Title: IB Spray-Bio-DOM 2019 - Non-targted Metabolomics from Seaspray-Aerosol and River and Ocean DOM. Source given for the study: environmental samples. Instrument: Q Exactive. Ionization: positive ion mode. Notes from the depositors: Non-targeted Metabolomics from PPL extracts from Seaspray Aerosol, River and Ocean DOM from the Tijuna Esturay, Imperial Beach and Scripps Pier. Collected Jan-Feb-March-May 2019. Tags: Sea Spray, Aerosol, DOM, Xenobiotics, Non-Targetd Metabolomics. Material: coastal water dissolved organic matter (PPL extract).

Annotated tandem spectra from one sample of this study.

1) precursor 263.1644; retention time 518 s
107.086 (184, C8H11+), 119.086 (218, C9H11+), 133.101 (185, C10H13+), 161.096 (212, C11H13O+), 189.091 (186, C12H13O2+ loss of C4H10O), 203.107 (231, C13H15O2+ loss of C3H8O), 203.143 (220, C14H19O+ loss of C2H4O2), 245.118 (188), 245.154 (387, C16H21O2+ loss of H2O), 263.164 (999, C16H23O3+ (precursor))
Call: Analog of Damsin (C=C1C(=O)OC2C1CCC(C)C1CCC(=O)C12C); mass difference +14.0157, +CH2. So [M+H]+ of C16H22O3. Treat the relationship as a lead only.

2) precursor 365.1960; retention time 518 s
95.086 (406, C7H11+), 107.086 (610, C8H11+), 125.096 (675, C8H13O+), 126.052 (396), 262.215 (467), 287.165 (398, C18H23O3+ loss of C2H6O3), 307.272 (632), 329.175 (406, C20H25O4+ loss of 2 H2O), 347.185 (812, C20H27O5+ loss of H2O), 365.195 (999, C20H29O6+ (precursor))
Call: C20H29O6+; most likely C20H28O6 as [M+H]+. No structure assigned. Confidence 0.93.

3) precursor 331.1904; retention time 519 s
107.086 (90, C8H11+), 109.101 (118, C8H13+), 133.101 (87, C10H13+), 171.117 (87, C13H15+), 197.133 (83, C15H17+), 271.169 (95, C18H23O2+ loss of C2H4O2), 285.185 (129, C19H25O2+ loss of CH2O2), 313.143 (100), 313.180 (220, C20H25O3+ loss of H2O), 331.189 (999, C20H27O4+ (precursor))
Call: The ion is C20H27O4+. Confidence 1.00.

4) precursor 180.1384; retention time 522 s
97.991 (124), 107.085 (13, C8H11+ loss of C3H7NO), 116.002 (133), 124.076 (188, C7H10NO+ loss of C4H8), 134.013 (19), 135.117 (15, C10H15+ loss of CH3NO), 137.084 (141, C8H11NO+•), 138.091 (22, C8H12NO+ loss of C3H6), 139.018 (14), 180.138 (999, C11H18NO+ (precursor))
Call: The ion is C11H18NO+. Confidence 1.00.

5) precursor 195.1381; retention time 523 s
93.070 (275, C7H9+), 107.086 (376, C8H11+ loss of C4H8O2), 109.101 (231, C8H13+ loss of C4H6O2), 111.081 (227, C7H11O+ loss of C5H8O), 121.101 (306, C9H13+ loss of C3H6O2), 127.075 (248, C7H11O2+ loss of C5H8), 135.080 (299, C9H11O+ loss of C3H8O), 135.117 (329, C10H15+ loss of C2H4O2), 139.075 (446, C8H11O2+ loss of C4H8), 195.138 (999, C12H19O2+ (precursor))
Call: The ion is C12H19O2+. Confidence 1.00.

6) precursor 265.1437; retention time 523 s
100.076 (380), 109.065 (246, C7H9O+), 123.081 (999, C8H11O+), 137.060 (678, C8H9O2+), 138.104 (550), 159.117 (297, C12H15+), 205.123 (358, C13H17O2+ loss of C2H4O2), 219.138 (337, C14H19O2+ loss of CH2O2), 247.133 (357, C15H19O3+ loss of H2O), 265.144 (830, C15H21O4+ (precursor))
Call: The ion is C15H21O4+. Confidence 1.00.

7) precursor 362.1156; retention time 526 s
81.070 (74), 91.054 (39), 95.086 (45), 97.065 (45), 121.065 (461, C8H9O+), 138.995 (999, C7H4ClO+ (*C(=O)c1ccc(Cl)cc1)), 161.096 (178, C11H13O+), 276.079 (286, C15H15ClNO2+ (*Oc1ccc(CCNC(=O)c2ccc(Cl)cc2)cc1)), 316.110 (491, C18H19ClNO2+ loss of CH2O2), 345.170 (41)
Call: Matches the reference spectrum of bezafibrate. Formula C19H20ClNO4, ion [M+H]+, structure CC(C)(Oc1ccc(CCNC(=O)c2ccc(Cl)cc2)cc1)C(=O)O. Compound class: Benzene and substituted derivatives.

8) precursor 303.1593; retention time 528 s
107.086 (125, C8H11+), 201.091 (125, C13H13O2+), 203.107 (207, C13H15O2+), 243.138 (175, C16H19O2+ loss of C2H4O2), 245.118 (447, C15H17O3+ loss of C3H6O), 257.154 (150, C17H21O2+ loss of CH2O2), 261.149 (126, C16H21O3+ loss of C2H2O), 285.149 (179, C18H21O3+ loss of H2O), 285.185 (189), 303.159 (999, C18H23O4+ (precursor))
Call: The ion is C18H23O4+. Confidence 1.00.

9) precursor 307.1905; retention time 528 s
95.086 (318, C7H11+), 107.086 (358, C8H11+), 119.086 (365, C9H11+), 121.101 (502, C9H13+), 133.101 (318, C10H13+), 159.117 (372, C12H15+), 187.112 (353, C13H15O+), 247.133 (670, C15H19O3+ loss of C3H8O), 289.180 (611, C18H25O3+ loss of H2O), 307.190 (999, C18H27O4+ (precursor))
Call: The ion is C18H27O4+. Confidence 1.00.

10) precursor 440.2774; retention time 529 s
86.097 (182, C5H12N+), 93.070 (41, C7H9+), 95.086 (71, C7H11+), 104.107 (842, C5H14NO+), 109.101 (42, C8H13+), 125.000 (67, C2H6O4P+), 184.073 (999, C5H15NO4P+), 257.212 (46, C15H29O3+), 422.268 (80), 440.278 (205, C20H43NO7P+ (precursor))
Call: [M+H]+ of LPC 12:0, C20H42NO7P (rule-based lipid annotation).

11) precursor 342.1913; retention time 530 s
101.023 (67, C4H5O3+), 107.086 (70, C8H11+), 123.080 (110, C8H11O+), 149.096 (104, C10H13O+), 167.034 (86, C8H7O4+), 171.102 (376, C9H15O3+), 177.091 (211, C11H13O2+), 205.086 (175), 223.097 (999, C12H15O4+), 241.107 (169, C12H17O5+)
Call: C17H28NO6+; most likely C17H24O6 as [M+NH4]+. No structure assigned. Confidence 0.90.

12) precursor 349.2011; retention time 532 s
193.086 (363, C11H13O3+), 203.107 (424, C13H15O2+), 211.148 (358, C16H19+), 219.102 (483, C13H15O3+), 257.154 (880, C17H21O2+ loss of C3H8O3), 285.185 (523, C19H25O2+ loss of CH2O2 + H2O), 303.196 (373, C19H27O3+ loss of CH2O2), 313.180 (419, C20H25O3+ loss of 2 H2O), 331.190 (704, C20H27O4+ loss of H2O), 349.200 (999, C20H29O5+ (precursor))
Call: C20H29O5+; most likely C20H28O5 as [M+H]+. No structure assigned. Confidence 0.89.

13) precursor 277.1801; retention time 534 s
81.070 (191, C6H9+), 111.044 (148, C6H7O2+), 121.101 (125, C9H13+), 137.060 (999, C8H9O2+), 161.096 (167, C11H13O+), 175.112 (128, C12H15O+), 217.123 (140, C14H17O2+ loss of C3H8O), 231.175 (126, C16H23O+ loss of CH2O2), 259.170 (132, C17H23O2+ loss of H2O), 277.180 (420, C17H25O3+ (precursor))
Call: The ion is C17H25O3+. Confidence 1.00.

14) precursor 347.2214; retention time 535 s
131.086 (259, C10H11+), 157.101 (314, C12H13+), 159.117 (340, C12H15+), 171.117 (412, C13H15+), 173.133 (256, C13H17+), 213.164 (671, C16H21+), 227.179 (450, C17H23+), 237.164 (375, C18H21+), 255.174 (603, C18H23O+ loss of C3H8O3), 347.221 (999, C21H31O4+ (precursor))
Call: The ion is C21H31O4+. Confidence 1.00.

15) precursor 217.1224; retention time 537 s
111.044 (999, C6H7O2+), 131.086 (177, C10H11+ loss of C4H6O2), 156.094 (167, C12H12+•), 157.101 (693, C12H13+ loss of C2H4O2), 171.117 (806, C13H15+ loss of CH2O2), 173.133 (148, C13H17+ loss of CO2), 175.112 (222, C12H15O+ loss of C2H2O), 189.127 (469, C13H17O+ loss of CO), 199.112 (506, C14H15O+ loss of H2O), 217.123 (966, C14H17O2+ (precursor))
Call: The ion is C14H17O2+. Confidence 1.00.

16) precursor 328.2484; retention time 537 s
95.086 (50), 99.080 (42), 123.080 (46, C8H11O+), 140.107 (273, C8H14NO+), 141.091 (48), 158.118 (999, C8H16NO2+), 176.128 (444, C8H18NO3+), 237.112 (73), 310.238 (125, C18H32NO3+ loss of H2O), 328.249 (371, C18H34NO4+ (precursor))
Call: C18H33NO4, [M+H]+: CC(C)CC1NC(=O)CCCCCCCC(C)OC(=O)CC1O or an isomer (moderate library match).

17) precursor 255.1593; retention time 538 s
125.023 (249, C6H5O3+), 125.096 (48, C8H13O+), 143.034 (134, C6H7O4+), 153.091 (121, C9H13O2+), 167.143 (65, C11H19O+ loss of C3H4O3), 181.086 (773, C10H13O3+ loss of C4H10O), 195.102 (56, C11H15O3+ loss of C3H8O), 199.096 (999, C10H15O4+ loss of C4H8), 237.148 (88, C14H21O3+ loss of H2O), 255.159 (214, C14H23O4+ (precursor))
Call: The ion is C14H23O4+. Confidence 0.99.

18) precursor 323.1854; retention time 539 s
95.086 (187, C7H11+), 119.086 (179, C9H11+), 121.101 (188, C9H13+), 123.081 (167, C8H11O+), 133.101 (178, C10H13+), 239.128 (729, C13H19O4+ loss of C5H8O), 262.215 (186), 295.191 (639, C17H27O4+ loss of CO), 305.175 (174, C18H25O4+ loss of H2O), 323.185 (999, C18H27O5+ (precursor))
Call: The ion is C18H27O5+. Confidence 0.96.

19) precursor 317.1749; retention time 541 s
107.086 (162, C8H11+), 119.086 (190, C9H11+), 121.101 (179, C9H13+), 133.101 (201, C10H13+), 145.101 (188, C11H13+), 171.117 (180, C13H15+), 271.170 (305, C18H23O2+ loss of CH2O2), 299.165 (353, C19H23O3+ loss of H2O), 299.201 (237), 317.174 (999, C19H25O4+ (precursor))
Call: The ion is C19H25O4+. Confidence 0.99.

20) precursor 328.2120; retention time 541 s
149.096 (362, C10H13O+), 191.107 (156), 201.164 (241, C15H21+), 219.102 (118), 229.159 (611, C16H21O+ loss of CH9NO4), 247.169 (385, C16H23O2+ loss of CH7NO3), 257.154 (268, C17H21O2+ loss of H9NO3), 275.164 (999, C17H23O3+ loss of 2 H2O + NH3), 293.175 (602, C17H25O4+ loss of H2O + NH3), 311.185 (478, C17H27O5+ loss of NH3)
Call: The ion is C17H30NO5+. Confidence 1.00.

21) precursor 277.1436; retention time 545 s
105.070 (447, C8H9+), 107.086 (441, C8H11+), 131.086 (461, C10H11+), 171.138 (384), 203.107 (350, C13H15O2+ loss of C3H6O2), 217.123 (458, C14H17O2+ loss of C2H4O2), 231.138 (999, C15H19O2+ loss of CH2O2), 235.169 (803), 259.133 (827, C16H19O3+ loss of H2O), 277.144 (797, C16H21O4+ (precursor))
Call: The ion is C16H21O4+. Confidence 1.00.

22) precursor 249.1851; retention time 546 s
133.101 (99, C10H13+), 147.117 (93, C11H15+), 161.096 (358, C11H13O+ loss of C5H12O), 165.055 (83), 175.112 (85, C12H15O+ loss of C4H10O), 189.128 (106, C13H17O+ loss of C3H8O), 191.143 (83, C13H19O+ loss of C3H6O), 207.102 (82), 231.175 (999, C16H23O+ loss of H2O), 249.185 (584, C16H25O2+ (precursor))
Call: C16H25O2+; most likely C16H24O2 as [M+H]+. No structure assigned. Confidence 0.82.

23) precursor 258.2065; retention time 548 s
81.070 (97, C6H9+), 83.086 (76, C6H11+), 95.086 (82, C7H11+), 107.086 (83, C8H11+), 121.101 (68, C9H13+), 163.148 (221, C12H19+ loss of C2H9NO3), 173.133 (87, C13H17+ loss of CH11NO3), 180.175 (247, C12H22N+ loss of C2H6O3), 181.159 (105, C12H21O+ loss of C2H7NO2), 226.180 (999, C13H24NO2+ loss of CH4O)
Call: The ion is C14H28NO3+. Likely class: Fatty Acyls. Confidence 1.00.

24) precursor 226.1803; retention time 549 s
81.070 (224, C6H9+), 83.086 (211, C6H11+), 95.086 (201, C7H11+), 97.101 (147, C7H13+), 107.086 (170, C8H11+), 121.101 (165, C9H13+), 163.148 (330, C12H19+ loss of CH5NO2), 180.175 (748, C12H22N+ loss of CH2O2), 181.159 (112, C12H21O+ loss of CH3NO), 226.180 (999, C13H24NO2+ (precursor))
Call: Level 3: related to the [M+H-H2O]+ ion of Brassylic acid, O=C(O)CCCCCCCCCCCC(=O)O, with +HN -O (-0.9840 Da). Ion formula C13H24NO2+. Most simply O replaced by NH (such as acid to amide), position undetermined. Treat the relationship as a lead only. May be an in-source fragment of 23.

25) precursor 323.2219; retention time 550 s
93.070 (429, C7H9+), 105.070 (381, C8H9+), 119.086 (423, C9H11+), 121.101 (614, C9H13+), 133.101 (999, C10H13+), 135.117 (445, C10H15+), 147.117 (716, C11H15+), 213.164 (851, C16H21+), 231.175 (849, C16H23O+ loss of C3H8O3), 323.222 (579, C19H31O4+ (precursor))
Call: The ion is C19H31O4+. Confidence 1.00.

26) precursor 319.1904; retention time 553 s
95.086 (108, C7H11+), 107.086 (151, C8H11+), 109.101 (109, C8H13+), 119.086 (109, C9H11+), 171.117 (125, C13H15+), 199.112 (128, C14H15O+), 273.185 (144, C18H25O2+ loss of CH2O2), 283.169 (111, C19H23O2+ loss of 2 H2O), 301.180 (254, C19H25O3+ loss of H2O), 319.189 (999, C19H27O4+ (precursor))
Call: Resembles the [M+H]+ spectrum of parthenolide (C=C1C(=O)OC2C1CCC(C)=CCCC1(C)OC21, m/z 249.1485); the precursor differs by +C4H6O. That gives C19H26O4 ([M+H]+). The scaffold is a hypothesis.

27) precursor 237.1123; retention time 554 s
83.049 (60, C5H7O+), 111.044 (230, C6H7O2+), 125.060 (64, C7H9O2+), 153.055 (227, C8H9O3+ loss of C5H8O), 181.050 (68, C9H9O4+ loss of C4H8), 181.122 (110, C11H17O2+ loss of C2O2), 191.107 (187, C12H15O2+ loss of CH2O2), 195.102 (164, C11H15O3+ loss of C2H2O), 209.117 (999, C12H17O3+ loss of CO), 237.112 (113, C13H17O4+ (precursor))
Call: The ion is C13H17O4+. Confidence 0.99.

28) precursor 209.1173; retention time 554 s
83.049 (144, C5H7O+), 97.065 (74, C6H9O+), 109.029 (90, C6H5O2+), 111.044 (275, C6H7O2+ loss of C6H10O), 125.060 (189, C7H9O2+ loss of C5H8O), 153.055 (282, C8H9O3+ loss of C4H8), 163.112 (139, C11H15O+ loss of CH2O2), 181.122 (283, C11H17O2+ loss of CO), 191.107 (243, C12H15O2+ loss of H2O), 209.117 (999, C12H17O3+ (precursor))
Call: The ion is C12H17O3+. Confidence 1.00.

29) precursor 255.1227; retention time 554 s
109.101 (83, C8H13+), 111.044 (92, C6H7O2+), 153.055 (148, C8H9O3+), 181.122 (57, C11H17O2+ loss of C2H2O3), 191.107 (82, C12H15O2+ loss of CH2O2 + H2O), 191.179 (90), 209.117 (999, C12H17O3+ loss of CH2O2), 219.174 (58), 237.112 (320, C13H17O4+ loss of H2O), 237.185 (112)
Call: C13H19O5+; most likely C13H18O5 as [M+H]+. No structure assigned. Confidence 0.99.

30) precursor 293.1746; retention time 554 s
111.044 (78, C6H7O2+), 153.055 (157, C8H9O3+), 181.050 (295, C9H9O4+), 181.122 (50, C11H17O2+), 191.107 (240, C12H15O2+), 195.102 (60, C11H15O3+ loss of C6H10O), 209.117 (749, C12H17O3+ loss of C5H8O), 219.102 (122, C13H15O3+ loss of C4H10O), 237.112 (999, C13H17O4+ loss of C4H8), 293.175 (84, C17H25O4+ (precursor))
Call: C17H25O4+; most likely C17H24O4 as [M+H]+. No structure assigned. Confidence 0.83.

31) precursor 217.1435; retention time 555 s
79.054 (66, C6H7+), 83.086 (166, C6H11+), 93.070 (68, C7H9+), 97.101 (694, C7H13+), 107.086 (292, C8H11+), 125.096 (999, C8H13O+ loss of C3H8O3), 135.080 (236, C9H11O+ loss of C2H10O3), 153.091 (192, C9H13O2+ loss of C2H8O2), 157.122 (91, C9H17O2+ loss of C2H4O2), 203.128 (560, C10H19O4+ loss of CH2)
Call: C11H21O4+; most likely C11H20O4 as [M+H]+. No structure assigned. Likely class: Fatty Acyls. Confidence 1.00.
Ranked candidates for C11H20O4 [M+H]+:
- Dimethyl azelate, COC(=O)CCCCCCCC(=O)OC 58%
- 10-Methoxy-10-oxodecanoic acid, COC(=O)CCCCCCCCC(=O)O 4%
- not listed 38%

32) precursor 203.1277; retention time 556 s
79.054 (73, C6H7+), 83.086 (202, C6H11+), 93.070 (74, C7H9+), 97.101 (789, C7H13+), 107.086 (295, C8H11+ loss of C2H8O4), 125.096 (999, C8H13O+ loss of C2H6O3), 135.080 (205, C9H11O+ loss of CH8O3), 153.091 (151, C9H13O2+ loss of CH6O2), 157.122 (66, C9H17O2+ loss of CH2O2), 203.127 (320, C10H19O4+ (precursor))
Call: The ion is C10H19O4+. Possibly formed in the source. Confidence 1.00.

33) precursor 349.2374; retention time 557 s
131.086 (323, C10H11+), 133.101 (286, C10H13+), 145.101 (332, C11H13+), 159.117 (334, C12H15+), 173.133 (387, C13H17+), 215.180 (999, C16H23+), 229.195 (546, C17H25+), 239.180 (576, C18H23+), 257.190 (936, C18H25O+ loss of C3H8O3), 349.237 (411, C21H33O4+ (precursor))
Call: The ion is C21H33O4+. Confidence 1.00.

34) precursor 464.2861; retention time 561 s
97.101 (322, C7H13+), 107.086 (163, C8H11+), 125.096 (576, C8H13O+), 153.091 (111, C9H13O2+), 189.112 (405, C9H17O4+), 203.128 (230, C10H19O4+), 227.128 (999, C12H19O4+), 245.138 (355, C12H21O5+), 259.154 (274, C13H23O5+), 429.249 (746, C22H37O8+ loss of H2O + NH3)
Call: C22H42NO9+; most likely C22H38O9 as [M+NH4]+. No structure assigned. Confidence 1.00.
Ranked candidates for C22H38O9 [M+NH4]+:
- COC(=O)CCCCCCCC(=O)OCC(O)COC(=O)CCCCCCCC(=O)O (in silico) 5%
- COC(=O)CCCCCCCC(=O)OC(CO)COC(=O)CCCCCCCC(=O)O (in silico) 4%
- COC(=O)CCCCCCCC(=O)OCC(CO)OC(=O)CCCCCCCC(=O)O (in silico) 4%
- not listed 87%

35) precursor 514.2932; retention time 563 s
86.097 (254, C5H12N+), 104.107 (902, C5H14NO+), 125.000 (110, C2H6O4P+), 184.073 (999, C5H15NO4P+), 496.283 (67, C26H43NO6P+ loss of H2O), 514.293 (126, C26H45NO7P+ (precursor))
Call: LPC 18:5, C26H44NO7P, [M+H]+; lysophosphatidylcholine by its class-specific fragments.

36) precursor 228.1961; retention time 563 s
81.070 (396, C6H9+), 83.086 (381, C6H11+), 95.086 (999, C7H11+), 97.101 (275, C7H13+), 109.101 (642, C8H13+), 119.086 (183, C9H11+), 133.101 (215, C10H13+ loss of C3H13NO2), 175.148 (722, C13H19+ loss of 2 H2O + NH3), 193.159 (312, C13H21O+ loss of H2O + NH3), 228.196 (143, C13H26NO2+ (precursor))
Call: The ion is C13H26NO2+. Likely class: Fatty Acyls. Confidence 1.00.

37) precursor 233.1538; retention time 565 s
131.086 (101, C10H11+), 145.101 (48, C11H13+ loss of C4H8O2), 149.096 (56, C10H13O+ loss of C5H8O), 159.081 (121, C11H11O+ loss of C4H10O), 163.075 (135, C10H11O2+ loss of C5H10), 173.096 (56, C12H13O+ loss of C3H8O), 177.091 (999, C11H13O2+ loss of C4H8), 187.148 (54, C14H19+ loss of CH2O2), 215.143 (72, C15H19O+ loss of H2O), 233.154 (538, C15H21O2+ (precursor))
Call: The ion is C15H21O2+. Confidence 1.00.

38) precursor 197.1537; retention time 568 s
81.070 (94, C6H9+), 95.086 (653, C7H11+), 99.080 (126, C6H11O+ loss of C6H10O), 109.101 (68, C8H13+ loss of C4H8O2), 123.080 (799, C8H11O+ loss of C4H10O), 137.096 (42, C9H13O+ loss of C3H8O), 141.091 (999, C8H13O2+ loss of C4H8), 151.148 (75, C11H19+ loss of CH2O2), 179.107 (55), 197.154 (246, C12H21O2+ (precursor))
Call: The ion is C12H21O2+. Confidence 1.00.
